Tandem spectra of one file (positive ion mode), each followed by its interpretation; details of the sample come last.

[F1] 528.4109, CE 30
60.0424 : 16
71.0863 : 17 (C5H11+)
85.1016 : 27 (C6H13+)
89.0603 : 100 (C4H9O2+)
92.0757 : 41
121.9507 : 20
133.0860 : 40 (C6H13O3+)
307.1505 : 21
Assignment: C26H58NO9+; most likely C26H54O9 as [M+NH4]+. No structure assigned. tR 288 s.
Structure candidates for C26H54O9 [M+NH4]+, most likely first: CCCCCCCCCCOCCOCCOCCOCCOCCOCCOCCOCCO: 0.51 | other: 0.49

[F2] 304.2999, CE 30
58.0660 : 14 (C3H8N+)
59.0694 : 1
91.0548 : 47 (C7H7+)
92.0581 : 4
212.2372 : 30 (C14H30N+ loss of C7H8)
213.2407 : 5
304.2997 : 100 (C21H38N+ (precursor))
Assignment: Benzododecinium, CCCCCCCCCCCC[N+](C)(C)Cc1ccccc1 or a close isomer (C21H38N, [M]+). tR 289 s.
Structure candidates for C21H38N [M]+, most likely first: Benzododecinium, CCCCCCCCCCCC[N+](C)(C)Cc1ccccc1: 0.96 | other: 0.04

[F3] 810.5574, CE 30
57.0708 : 20 (C4H9+)
71.0863 : 25 (C5H11+)
85.1018 : 18 (C6H13+)
87.0447 : 29 (C4H7O2+)
89.0603 : 100 (C4H9O2+)
92.0773 : 21
102.0361 : 10
133.0860 : 67 (C6H13O3+)
147.0803 : 11 (C10H11O+)
197.1053 : 10
204.9736 : 11
247.2053 : 12
291.2314 : 26
434.0396 : 12
483.0403 : 11
763.6832 : 12
Assignment: C41H80NO14+; most likely C41H76O14 as [M+NH4]+. No structure assigned. Class: Phenol ethers. tR 300 s.
Structure candidates for C41H76O14 [M+NH4]+, most likely first: CCCCCCCCCc1ccc(OCCOCCOCCOCCOCCOCCOCCOCCOCCOCCOCCOCCOCCO)cc1: 0.44 | CCCCCC(C)(CC)c1ccc(OCCOCCOCCOCCOCCOCCOCCOCCOCCOCCOCCOCCOCCO)cc1: 0.04 | CCCCCCC(C)(C)c1ccc(OCCOCCOCCOCCOCCOCCOCCOCCOCCOCCOCCOCCOCCO)cc1: 0.04 | CCC(C)CCC(CC)c1ccc(OCCOCCOCCOCCOCCOCCOCCOCCOCCOCCOCCOCCOCCO)cc1: 0.03 | other: 0.45

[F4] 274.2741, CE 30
57.0708 : 15 (C4H9+)
71.0860 : 13 (C5H11+)
92.0784 : 18
142.1529 : 11
146.1538 : 21
190.8189 : 13
274.2740 : 100 (C16H36NO2+ (precursor))
Assignment: Composition C16H36NO2+; not identified further. tR 310 s.

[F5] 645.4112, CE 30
59.0613 : 100 (C2H7N2+)
60.0647 : 3
92.0780 : 2
136.9402 : 1
155.0270 : 1
222.8498 : 1
312.9497 : 1
383.1747 : 1
385.0972 : 1
458.3607 : 1
Assignment: Composition C36H57N2O8+; not identified further. Another ion of the same compound would help confirm this. tR 313 s.

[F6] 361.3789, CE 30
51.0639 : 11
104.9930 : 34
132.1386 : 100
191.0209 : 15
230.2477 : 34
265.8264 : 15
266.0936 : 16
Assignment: No annotation. tR 321 s.

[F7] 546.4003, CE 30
57.0708 : 18 (C4H9+)
59.0612 : 12
71.0863 : 37 (C5H11+)
85.1017 : 26 (C6H13+)
87.0446 : 10 (C4H7O2+)
89.0603 : 100
90.0635 : 5
92.0771 : 6
106.9671 : 5
120.9665 : 4
121.0649 : 30 (C8H9O+)
133.0860 : 69
136.9400 : 10
147.0804 : 5 (C10H11O+)
149.0957 : 6
165.0911 : 27 (C10H13O2+)
177.1120 : 16
209.1180 : 12 (C12H17O3+)
247.2050 : 25
248.2087 : 7
264.3311 : 4
291.2333 : 25 (C19H31O2+)
292.2369 : 6
363.8728 : 5
403.2323 : 6
Assignment: C29H56NO8+; most likely C29H52O8 as [M+NH4]+. No structure assigned. Class: Phenol ethers. tR 324 s.
Structure candidates for C29H52O8 [M+NH4]+, most likely first: CCCCCCCCCc1ccc(OCCOCCOCCOCCOCCOCCOCCO)cc1: 0.49 | CCCCCCC(C)(C)c1ccc(OCCOCCOCCOCCOCCOCCOCCO)cc1: 0.06 | CCC(C)CCC(CC)c1ccc(OCCOCCOCCOCCOCCOCCOCCO)cc1: 0.05 | CC(C)CCCCCCc1ccc(OCCOCCOCCOCCOCCOCCOCCO)cc1: 0.03 | other: 0.37

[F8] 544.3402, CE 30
57.0707 : 16 (C4H9+)
59.0613 : 45
65.9699 : 6
71.0863 : 47 (C5H11+)
85.1018 : 27 (C6H13+)
87.0447 : 11 (C4H7O2+)
89.0603 : 100
102.1280 : 10 (C6H16N+)
102.8806 : 6
104.1071 : 42 (C5H14NO+)
121.0650 : 25 (C8H9O+)
133.0860 : 64
147.0802 : 9 (C10H11O+)
165.0910 : 20 (C10H13O2+)
177.1114 : 11
184.0736 : 51 (C5H15NO4P+)
247.2052 : 19
291.2312 : 30
334.8489 : 7
335.2552 : 8
376.8890 : 7
526.3234 : 9
Assignment: [M+H]+ of LPC 20:4, C28H50NO7P (rule-based lipid annotation). tR 339 s.

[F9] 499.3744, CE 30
57.0708 : 5 (C4H9+)
59.0613 : 100 (C2H7N2+)
71.0863 : 13 (C5H11+)
85.1020 : 11 (C6H13+)
87.0448 : 6 (C4H7O2+)
89.0603 : 54
92.0768 : 10
97.0382 : 5
102.1282 : 10 (C6H16N+)
121.0651 : 14 (C8H9O+)
133.0860 : 28
163.8315 : 5
165.0909 : 16 (C10H13O2+)
177.1111 : 8
221.2439 : 5
247.2063 : 12 (C17H27O+)
291.2322 : 10 (C19H31O2+)
359.2064 : 9
Assignment: Composition C27H51N2O6+; not identified further. Another ion of the same compound would help confirm this. tR 341 s.

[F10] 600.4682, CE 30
79.0506 : 10
89.0603 : 100 (C4H9O2+)
89.1226 : 11
92.0772 : 21
133.0858 : 71 (C6H13O3+)
217.7883 : 11
327.1324 : 12
Assignment: Polidocanol, CCCCCCCCCCCCOCCOCCOCCOCCOCCOCCOCCOCCOCCO or a close isomer (C30H62O10, [M+NH4]+). tR 341 s.
Structure candidates for C30H62O10 [M+NH4]+, most likely first: Polidocanol, CCCCCCCCCCCCOCCOCCOCCOCCOCCOCCOCCOCCOCCO: 0.30 | other: 0.70

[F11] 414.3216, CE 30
57.0708 : 27 (C4H9+)
59.0612 : 80
71.0863 : 78 (C5H11+)
85.1017 : 47 (C6H13+)
89.0602 : 100
103.8668 : 22
121.0652 : 69 (C8H9O+)
165.0911 : 34 (C10H13O2+)
271.1529 : 41
366.0934 : 26
Assignment: C23H44NO5+; most likely C23H40O5 as [M+NH4]+. No structure assigned. tR 346 s.

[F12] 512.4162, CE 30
54.9591 : 5
56.0462 : 4
59.0613 : 16
89.0604 : 100 (C4H9O2+)
129.1463 : 6
133.0860 : 60 (C6H13O3+)
163.9513 : 6
177.1122 : 14 (C8H17O4+)
222.7691 : 7
327.2018 : 14 (C14H31O8+ loss of C12H27N)
327.9429 : 6
470.2244 : 7
Assignment: C26H58NO8+; most likely C26H54O8 as [M+NH4]+. No structure assigned. tR 350 s.
Structure candidates for C26H54O8 [M+NH4]+, most likely first: Dodecylheptaglycol, CCCCCCCCCCCCOCCOCCOCCOCCOCCOCCOCCO: 0.30 | CCCCCCCCCCC(C)OCCOCCOCCOCCOCCOCCOCCO (in silico): 0.05 | other: 0.65

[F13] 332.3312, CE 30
58.0661 : 13 (C3H8N+)
59.0693 : 1
91.0548 : 40 (C7H7+)
92.0583 : 3
104.1073 : 1
136.9397 : 1
230.2475 : 2
231.2512 : 1
240.2685 : 28
241.2719 : 6
242.2756 : 1
332.3311 : 100 (C23H42N+ (precursor))
Assignment: Benzyl-dimethyl-tetradecylammonium, CCCCCCCCCCCCCC[N+](C)(C)Cc1ccccc1 or a close isomer (C23H42N, [M]+). Class: Benzene and substituted derivatives. tR 359 s.
Structure candidates for C23H42N [M]+, most likely first: Benzyl-dimethyl-tetradecylammonium, CCCCCCCCCCCCCC[N+](C)(C)Cc1ccccc1: 0.97 | other: 0.03

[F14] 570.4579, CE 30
51.0788 : 5
68.0977 : 7
89.0604 : 100 (C4H9O2+)
133.0861 : 60 (C6H13O3+)
177.1120 : 16 (C8H17O4+)
255.7153 : 6
Assignment: C29H64NO9+; most likely C29H60O9 as [M+NH4]+. No structure assigned. tR 377 s.
Structure candidates for C29H60O9 [M+NH4]+, most likely first: CCCCCCCCCCCC(C)OCCOCCOCCOCCOCCOCCOCCOCCO: 0.26 | CCCCCCCCCCCCCOCCOCCOCCOCCOCCOCCOCCOCCO: 0.14 | CCCCCCCCCCC(CC)OCCOCCOCCOCCOCCOCCOCCOCCO (in silico): 0.04 | CCCCCCC(CCCCCC)OCCOCCOCCOCCOCCOCCOCCOCCO (in silico): 0.03 | other: 0.53

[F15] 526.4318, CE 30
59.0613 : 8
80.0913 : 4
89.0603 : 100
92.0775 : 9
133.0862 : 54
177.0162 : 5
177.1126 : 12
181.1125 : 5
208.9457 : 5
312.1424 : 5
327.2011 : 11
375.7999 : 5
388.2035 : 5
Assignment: C27H60NO8+; most likely C27H56O8 as [M+NH4]+. No structure assigned. tR 382 s.
Structure candidates for C27H56O8 [M+NH4]+, most likely first: CCCCCCCCCCCCCOCCOCCOCCOCCOCCOCCOCCO: 0.19 | CCCCCCCCCCCC(C)OCCOCCOCCOCCOCCOCCOCCO (in silico): 0.10 | other: 0.71

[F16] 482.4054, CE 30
56.9320 : 3
59.0612 : 15
71.0861 : 5 (C5H11+)
88.1126 : 4
89.0603 : 100
90.0637 : 8
92.0797 : 5
133.0861 : 64
134.0889 : 5
136.9401 : 6
177.1120 : 19
283.1740 : 23
297.2866 : 5
Assignment: C25H56NO7+; most likely C25H52O7 as [M+NH4]+. No structure assigned. tR 388 s.
Structure candidates for C25H52O7 [M+NH4]+, most likely first: CCCCCCCCCCCCCOCCOCCOCCOCCOCCOCCO: 0.28 | CCCCCCCCCCCC(C)OCCOCCOCCOCCOCCOCCO (in silico): 0.06 | other: 0.66

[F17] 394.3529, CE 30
59.0612 : 56
89.0602 : 100
107.9675 : 11
123.9808 : 11
133.0858 : 55
149.0234 : 19
177.1138 : 12
195.1233 : 71 (C8H19O5+ loss of C13H29N)
272.9320 : 13
340.6595 : 11
342.1032 : 13
Assignment: C21H48NO5+; most likely C21H44O5 as [M+NH4]+. No structure assigned. Class: Organooxygen compounds. tR 397 s.
Structure candidates for C21H44O5 [M+NH4]+, most likely first: 2-[2-[2-(2-tridecoxyethoxy)ethoxy]ethoxy]ethanol, CCCCCCCCCCCCCOCCOCCOCCOCCO: 0.31 | CCCCCCCCCCCC(C)OCCOCCOCCOCCO (in silico): 0.03 | other: 0.66

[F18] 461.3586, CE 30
59.0612 : 100 (C2H7N2+)
68.0367 : 9
75.1065 : 11
88.1125 : 19 (C5H14N+)
92.0747 : 16
92.0796 : 20
132.9486 : 11
355.2570 : 12
449.1484 : 12
Assignment: Composition C24H49N2O6+; not identified further. Another ion of the same compound would help confirm this. tR 403 s.

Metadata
Species: Homo sapiens
Mass spectrometer: Thermo Q Exactive Orbitrap
Sample metadata: material: cultured cells; strain: mobilized peripheral blood CD34+ cells; group: mPB-CD34+; chromatography: Reversed phase; ACQUITY UPLC HSS T3 (150 x 2.1mm,1.8um)
Dataset: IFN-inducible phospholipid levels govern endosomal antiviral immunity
